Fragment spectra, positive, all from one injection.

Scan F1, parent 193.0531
m/z 81.0337 / 3; 84.0571 / 77; 87.0264 / 6 [C4H7S+]; 97.0285 / 16 [C5H5O2+ (loss of C2H8O2S)]; 107.9599 / 2; 129.0205 / 2; 129.0367 / 3; 143.0162 / 7 [C6H7O2S+ (loss of CH6O2)]; 146.0600 / 3; 147.0475 / 100 [C6H11O2S+ (loss of CH2O2)]; 157.0317 / 3; 161.0268 / 16 [C6H9O3S+ (loss of CH4O)]; 193.0518 / 7 [C7H13O4S+ (precursor)]
Assignment: C7H13O4S+; most likely C7H12O4S as [M+H]+. No structure assigned. It comes off at 58 s.

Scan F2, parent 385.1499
m/z 173.0964 / 46 [C12H13O+]; 177.0911 / 45 [C11H13O2+]; 187.1118 / 45 [C13H15O+]; 189.0910 / 42 [C12H13O2+]; 201.0913 / 45 [C13H13O2+]; 215.1068 / 60 [C14H15O2+]; 233.1164 / 44; 243.1014 / 50 [C15H15O3+]; 257.1175 / 48 [C16H17O3+]; 261.1124 / 58 [C15H17O4+]; 275.1281 / 60 [C16H19O4+]; 289.1077 / 43 [C16H17O5+ (loss of C2H8O4)]; 303.1232 / 100 [C17H19O5+ (loss of CH6O4)]; 321.1335 / 98 [C17H21O6+ (loss of CH2O2 + H2O)]; 331.1173 / 45 [C18H19O6+ (loss of 3 H2O)]; 349.1284 / 72 [C18H21O7+ (loss of 2 H2O)]; 350.1295 / 53; 367.1366 / 68
Assignment: Best ion formula, uncertain: C18H25O9+. It comes off at 271 s.

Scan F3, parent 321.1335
m/z 145.1015 / 43; 151.0756 / 85 [C9H11O2+]; 157.1015 / 57 [C12H13+]; 171.1169 / 54 [C13H15+]; 173.0963 / 62 [C12H13O+]; 187.1118 / 68 [C13H15O+]; 201.0910 / 54 [C13H13O2+]; 201.1271 / 49 [C14H17O+]; 215.1063 / 87 [C14H15O2+]; 229.1222 / 84 [C15H17O2+ (loss of C2H4O4)]; 257.1181 / 70 [C16H17O3+ (loss of CH2O2 + H2O)]; 257.1544 / 65; 275.1290 / 100 [C16H19O4+ (loss of CH2O2)]; 279.2150 / 45; 285.1490 / 48; 289.1542 / 47; 303.1259 / 96; 303.1620 / 78
Assignment: Ion formula C17H21O6+; adduct and structure open. It comes off at 281 s.

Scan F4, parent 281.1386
m/z 107.0856 / 18 [C8H11+]; 133.1014 / 20 [C10H13+]; 147.1170 / 17 [C11H15+]; 151.0755 / 30 [C9H11O2+]; 161.0963 / 19 [C11H13O+]; 175.1119 / 26 [C12H15O+]; 179.0703 / 77 [C10H11O3+]; 189.1271 / 21 [C13H17O+ (loss of C2H4O4)]; 197.0809 / 75 [C10H13O4+ (loss of C5H8O)]; 203.1067 / 20 [C13H15O2+ (loss of C2H6O3)]; 207.0653 / 20 [C11H11O4+ (loss of C4H10O)]; 217.1226 / 43 [C14H17O2+ (loss of CH2O2 + H2O)]; 221.1166 / 20 [C13H17O3+ (loss of C2H4O2)]; 235.1329 / 51 [C14H19O3+ (loss of CH2O2)]; 245.1174 / 22 [C15H17O3+ (loss of 2 H2O)]; 263.1272 / 76 [C15H19O4+ (loss of H2O)]; 264.2325 / 32; 281.1386 / 100 [C15H21O5+ (precursor)]
Assignment: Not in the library, but it fragments like Terrecyclic Acid (C=C1C(=O)CC2C3CCC(C(=O)O)C12CC3(C)C) offset by +31.9898 = +O2. (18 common, 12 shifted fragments) Likely C15H20O5, observed as [M+H]+. The formula is firmer than the structure. It comes off at 337 s.

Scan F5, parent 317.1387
m/z 101.0600 / 12 [C5H9O2+]; 111.0442 / 13 [C6H7O2+]; 129.0549 / 11 [C6H9O3+]; 145.1010 / 10; 153.1278 / 12 [C10H17O+]; 213.1276 / 12 [C15H17O+]; 225.1278 / 14 [C16H17O+ (loss of C2H4O4)]; 243.1013 / 16 [C15H15O3+ (loss of C3H6O2)]; 253.1230 / 14 [C17H17O2+ (loss of CH2O2 + H2O)]; 257.1544 / 11; 263.1075 / 21 [C18H15O2+ (loss of 3 H2O)]; 271.1335 / 26 [C17H19O3+ (loss of CH2O2)]; 271.1695 / 22; 281.1181 / 72 [C18H17O3+ (loss of 2 H2O)]; 299.1284 / 80 [C18H19O4+ (loss of H2O)]; 299.1646 / 24; 299.2005 / 12; 317.1390 / 100 [C18H21O5+ (precursor)]
Assignment: Ion formula C18H21O5+; adduct and structure open. It comes off at 513 s.

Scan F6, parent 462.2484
m/z 81.0701 / 8 [C6H9+]; 93.0701 / 10 [C7H9+]; 95.0858 / 9 [C7H11+]; 105.0699 / 12 [C8H9+]; 145.1015 / 11; 147.1169 / 21 [C11H15+]; 149.1329 / 9 [C11H17+]; 159.1173 / 9 [C12H15+]; 173.1326 / 21 [C13H17+]; 187.1481 / 8 [C14H19+]; 204.0659 / 10 [C11H10NO3+]; 206.0815 / 11 [C11H12NO3+]; 282.1496 / 11 [C18H20NO2+]; 300.1592 / 27 [C18H22NO3+]; 318.1701 / 37 [C18H24NO4+]; 426.2286 / 22 [C25H32NO5+ (loss of 2 H2O)]; 444.2389 / 100 [C25H34NO6+ (loss of H2O)]; 462.2553 / 34
Assignment: C25H36NO7+; most likely C25H35NO7 as [M+H]+. No structure assigned. It comes off at 534 s.

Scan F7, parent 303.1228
m/z 97.0274 / 9; 135.0805 / 9 [C9H11O+]; 161.0962 / 8 [C11H13O+]; 163.0755 / 11 [C10H11O2+]; 177.0547 / 24 [C10H9O3+]; 187.0754 / 56 [C12H11O2+]; 188.0832 / 13 [C12H12O2+•]; 211.1121 / 17 [C15H15O+ (loss of C2H4O4)]; 223.1120 / 7 [C16H15O+ (loss of CH4O4)]; 225.0914 / 7 [C15H13O2+ (loss of C2H6O3)]; 229.1223 / 9 [C15H17O2+ (loss of C2H2O3)]; 239.1069 / 48 [C16H15O2+ (loss of CH2O2 + H2O)]; 257.1173 / 26 [C16H17O3+ (loss of CH2O2)]; 267.1017 / 88 [C17H15O3+ (loss of 2 H2O)]; 285.1125 / 39 [C17H17O4+ (loss of H2O)]; 285.1483 / 7; 285.1850 / 7; 303.1235 / 100 [C17H19O5+ (precursor)]
Assignment: Ion formula C17H19O5+; adduct and structure open. It comes off at 566 s.

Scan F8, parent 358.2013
m/z 84.0809 / 100 [C5H10N+]; 86.0601 / 5 [C4H8NO+]; 121.0649 / 6 [C8H9O+]; 149.0963 / 22 [C10H13O+]; 152.1071 / 52 [C9H14NO+]; 187.1118 / 6 [C13H15O+]; 191.0704 / 87 [C11H11O3+]; 215.1068 / 39 [C14H15O2+]; 227.1433 / 9 [C16H19O+]; 233.1176 / 5 [C14H17O3+]; 237.1277 / 8 [C17H17O+]; 243.1381 / 18 [C16H19O2+]; 255.1381 / 47 [C17H19O2+]; 273.1487 / 9 [C17H21O3+ (loss of C4H7NO)]; 290.1746 / 9 [C17H24NO3+ (loss of C4H4O)]; 291.1954 / 7 [C18H27O3+ (loss of C3HNO)]; 340.1916 / 13 [C21H26NO3+ (loss of H2O)]; 358.2029 / 21 [C21H28NO4+ (precursor)]
Assignment: Ion formula C21H28NO4+; adduct and structure open. It comes off at 587 s.

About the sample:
Source given for the study: environmental samples
Instrument: Q Exactive
Preparation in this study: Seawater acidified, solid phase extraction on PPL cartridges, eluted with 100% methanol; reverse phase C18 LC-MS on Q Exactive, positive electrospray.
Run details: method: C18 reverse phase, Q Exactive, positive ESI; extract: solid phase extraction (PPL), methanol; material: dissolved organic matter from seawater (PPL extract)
Study: Lab ETNP 2017 and 2018
Tags: DOM, marine metabolomes
MassIVE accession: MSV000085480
